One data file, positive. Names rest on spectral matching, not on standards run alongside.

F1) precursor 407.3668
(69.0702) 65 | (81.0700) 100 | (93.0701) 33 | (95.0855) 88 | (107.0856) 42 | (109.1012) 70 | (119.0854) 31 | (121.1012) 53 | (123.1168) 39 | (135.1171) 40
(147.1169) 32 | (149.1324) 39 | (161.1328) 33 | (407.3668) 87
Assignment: Ion formula C30H47+; adduct and structure open. Retention 501 s.
Annotated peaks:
  69.0702: C5H9+
  81.0700: C6H9+
  93.0701: C7H9+
  95.0855: C7H11+
  107.0856: C8H11+
  109.1012: C8H13+
  119.0854: C9H11+
  121.1012: C9H13+
  123.1168: C9H15+
  135.1171: C10H15+
  147.1169: C11H15+
  149.1324: C11H17+
  161.1328: C12H17+
  407.3668: precursor

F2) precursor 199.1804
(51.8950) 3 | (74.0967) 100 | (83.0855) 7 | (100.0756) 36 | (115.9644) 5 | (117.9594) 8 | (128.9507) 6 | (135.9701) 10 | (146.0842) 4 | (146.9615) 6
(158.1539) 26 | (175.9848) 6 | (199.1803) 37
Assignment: Ion C11H23N2O+, likely [M+H]+ of C11H22N2O; structure open. Retention 526 s.
Annotated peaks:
  74.0967: C4H12N+
  83.0855: C6H11+
  100.0756: C5H10NO+ (loss of C6H13N)
  158.1539: C9H20NO+ (loss of C2H3N)
  199.1803: precursor
Structure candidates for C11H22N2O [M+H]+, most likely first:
  3-cyclohexyl-1,1-diethylurea, CCN(CC)C(=O)NC1CCCCC1: 0.35
  other: 0.65

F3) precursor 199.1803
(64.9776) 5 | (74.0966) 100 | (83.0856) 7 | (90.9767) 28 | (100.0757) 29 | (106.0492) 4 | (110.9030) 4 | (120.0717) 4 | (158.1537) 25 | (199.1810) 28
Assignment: Ion C11H23N2O+, likely [M+H]+ of C11H22N2O; structure open. Retention 557 s.
Annotated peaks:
  74.0966: C4H12N+
  83.0856: C6H11+
  100.0757: C5H10NO+ (loss of C6H13N)
  158.1537: C9H20NO+ (loss of C2H3N)
  199.1810: precursor
Structure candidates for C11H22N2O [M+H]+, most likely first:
  3-cyclohexyl-1,1-diethylurea, CCN(CC)C(=O)NC1CCCCC1: 0.20
  other: 0.80

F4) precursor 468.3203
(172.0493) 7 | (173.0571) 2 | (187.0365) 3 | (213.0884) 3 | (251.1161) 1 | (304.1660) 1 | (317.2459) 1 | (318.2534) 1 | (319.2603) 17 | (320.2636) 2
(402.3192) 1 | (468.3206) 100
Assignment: Unassigned. Retention 484 s.

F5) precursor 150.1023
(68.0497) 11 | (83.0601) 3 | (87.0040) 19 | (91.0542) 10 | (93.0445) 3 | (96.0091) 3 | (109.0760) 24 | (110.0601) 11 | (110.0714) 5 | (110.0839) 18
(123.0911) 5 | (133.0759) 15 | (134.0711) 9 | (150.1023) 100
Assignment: Ion formula C8H12N3+; adduct and structure open. Retention 566 s.
Annotated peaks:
  68.0497: C4H6N+ (loss of C4H6N2)
  83.0601: C4H7N2+ (loss of C4H5N)
  91.0542: C7H7+ (loss of CH5N3)
  93.0445: C5H5N2+ (loss of C3H7N)
  109.0760: C6H9N2+ (loss of C2H3N)
  110.0714: C5H8N3+ (loss of C3H4)
  123.0911: C7H11N2+ (loss of HCN)
  133.0759: C8H9N2+ (loss of NH3)
  134.0711: C7H8N3+ (loss of CH4)
  150.1023: precursor

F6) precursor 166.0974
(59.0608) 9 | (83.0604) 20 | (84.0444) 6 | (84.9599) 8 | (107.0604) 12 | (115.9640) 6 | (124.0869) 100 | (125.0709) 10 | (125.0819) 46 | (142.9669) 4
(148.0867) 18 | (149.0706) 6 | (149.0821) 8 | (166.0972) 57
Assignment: Ion C8H12N3O+, likely [M+H]+ of C8H11N3O; structure open. Retention 538 s.
Annotated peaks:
  59.0608: C2H7N2+
  83.0604: C4H7N2+ (loss of C4H5NO)
  84.0444: C4H6NO+ (loss of C4H6N2)
  107.0604: C6H7N2+ (loss of C2H5NO)
  124.0869: C6H10N3+ (loss of C2H2O)
  125.0709: C6H9N2O+ (loss of C2H3N)
  148.0867: C8H10N3+ (loss of H2O)
  149.0706: C8H9N2O+ (loss of NH3)
  166.0972: precursor

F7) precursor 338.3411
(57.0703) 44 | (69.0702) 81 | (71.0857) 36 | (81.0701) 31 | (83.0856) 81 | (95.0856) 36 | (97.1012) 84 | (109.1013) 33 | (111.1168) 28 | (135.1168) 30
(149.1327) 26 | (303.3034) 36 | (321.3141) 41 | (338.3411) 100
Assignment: Lipid FA 22:1 amide (C22H43NO, [M+H]+), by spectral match. Retention 537 s.
Annotated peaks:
  57.0703: C4H9+
  69.0702: C5H9+
  71.0857: C5H11+
  81.0701: C6H9+
  83.0856: C6H11+
  95.0856: C7H11+
  97.1012: C7H13+
  109.1013: C8H13+
  111.1168: C8H15+
  135.1168: C10H15+
  149.1327: C11H17+
  303.3034: C22H39+ (loss of H2O + NH3)
  321.3141: C22H41O+ (loss of NH3)
  338.3411: precursor

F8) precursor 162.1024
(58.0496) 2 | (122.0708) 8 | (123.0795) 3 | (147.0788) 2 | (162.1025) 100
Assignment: Ion C9H12N3+, likely [M+H]+ of C9H11N3; structure open. Retention 570 s.
Annotated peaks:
  122.0708: C6H8N3+ (loss of C3H4)
  123.0795: C6H9N3+•
  147.0788: C8H9N3+•
  162.1025: precursor
Structure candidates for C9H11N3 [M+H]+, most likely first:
  3-N-methyl-3-N-prop-2-ynylpyridine-3,4-diamine, C#CCN(C)c1cnccc1N: 0.06
  3-N-methyl-3-N-prop-2-ynylpyridine-2,3-diamine, C#CCN(C)c1cccnc1N: 0.03
  4-N-methyl-4-N-prop-2-ynylpyridine-3,4-diamine, C#CCN(C)c1ccncc1N: 0.03
  other: 0.88

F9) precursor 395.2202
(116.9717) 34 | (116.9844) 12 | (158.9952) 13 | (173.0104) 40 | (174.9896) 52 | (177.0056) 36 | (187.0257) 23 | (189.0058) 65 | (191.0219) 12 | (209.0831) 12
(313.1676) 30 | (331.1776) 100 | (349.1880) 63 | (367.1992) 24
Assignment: No confident match or formula. Retention 484 s.

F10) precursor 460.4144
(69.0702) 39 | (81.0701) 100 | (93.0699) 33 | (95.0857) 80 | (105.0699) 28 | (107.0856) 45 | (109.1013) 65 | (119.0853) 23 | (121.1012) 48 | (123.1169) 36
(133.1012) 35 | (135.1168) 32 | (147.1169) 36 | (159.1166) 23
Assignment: Ion C30H54NO2+, likely [M+NH4]+ of C30H50O2; structure open. Class: Prenol lipids. Retention 532 s.
Annotated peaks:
  69.0702: C5H9+
  81.0701: C6H9+
  93.0699: C7H9+
  95.0857: C7H11+
  105.0699: C8H9+
  107.0856: C8H11+
  109.1013: C8H13+
  119.0853: C9H11+
  121.1012: C9H13+
  123.1169: C9H15+
  133.1012: C10H13+
  135.1168: C10H15+
  147.1169: C11H15+
  159.1166: C12H15+
Structure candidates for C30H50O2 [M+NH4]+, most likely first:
  diepoxysqualene, CC(=CCCC=C(C)CCC=C(C)CCC1OC1(C)C)CCC=C(C)CCC1OC1(C)C: 0.20
  CC(=CCCC=C(C)CCC1OC1(C)C)CCC=C(C)CCC=C(C)CCC1OC1(C)C: 0.03
  other: 0.77

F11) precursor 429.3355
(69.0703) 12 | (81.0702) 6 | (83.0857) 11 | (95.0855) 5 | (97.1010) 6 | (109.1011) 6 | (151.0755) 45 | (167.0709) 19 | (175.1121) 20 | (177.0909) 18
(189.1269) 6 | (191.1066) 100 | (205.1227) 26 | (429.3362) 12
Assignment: Ion formula C28H45O3+; adduct and structure open. Class: Prenol lipids. Retention 483 s.
Annotated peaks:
  69.0703: C5H9+
  81.0702: C6H9+
  83.0857: C6H11+
  95.0855: C7H11+
  97.1010: C7H13+
  109.1011: C8H13+
  151.0755: C9H11O2+
  167.0709: C9H11O3+
  175.1121: C12H15O+
  177.0909: C11H13O2+
  189.1269: C13H17O+
  191.1066: C12H15O2+
  205.1227: C13H17O2+
  429.3362: precursor

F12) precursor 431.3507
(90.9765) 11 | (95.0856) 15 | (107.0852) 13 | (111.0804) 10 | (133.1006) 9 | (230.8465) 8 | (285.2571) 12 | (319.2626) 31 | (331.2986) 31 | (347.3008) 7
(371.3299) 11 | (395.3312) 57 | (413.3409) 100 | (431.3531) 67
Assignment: Tentative composition C28H47O3+. Retention 522 s.
Annotated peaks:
  95.0856: C7H11+
  107.0852: C8H11+
  111.0804: C7H11O+
  133.1006: C10H13+
  285.2571: C21H33+
  319.2626: C21H35O2+
  331.2986: C23H39O+
  371.3299: C26H43O+ (loss of C2H4O2)
  395.3312: C28H43O+ (loss of 2 H2O)
  413.3409: C28H45O2+ (loss of H2O)
  431.3531: precursor

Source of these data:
Organism or sample type: Rattus norvegicus
Acquired on: maXis
Study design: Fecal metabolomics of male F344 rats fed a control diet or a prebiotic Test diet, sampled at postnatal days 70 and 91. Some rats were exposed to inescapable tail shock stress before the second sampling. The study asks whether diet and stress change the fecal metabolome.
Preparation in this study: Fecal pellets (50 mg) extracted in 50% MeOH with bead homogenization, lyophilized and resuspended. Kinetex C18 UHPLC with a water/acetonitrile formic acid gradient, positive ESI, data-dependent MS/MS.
Material: feces
Method: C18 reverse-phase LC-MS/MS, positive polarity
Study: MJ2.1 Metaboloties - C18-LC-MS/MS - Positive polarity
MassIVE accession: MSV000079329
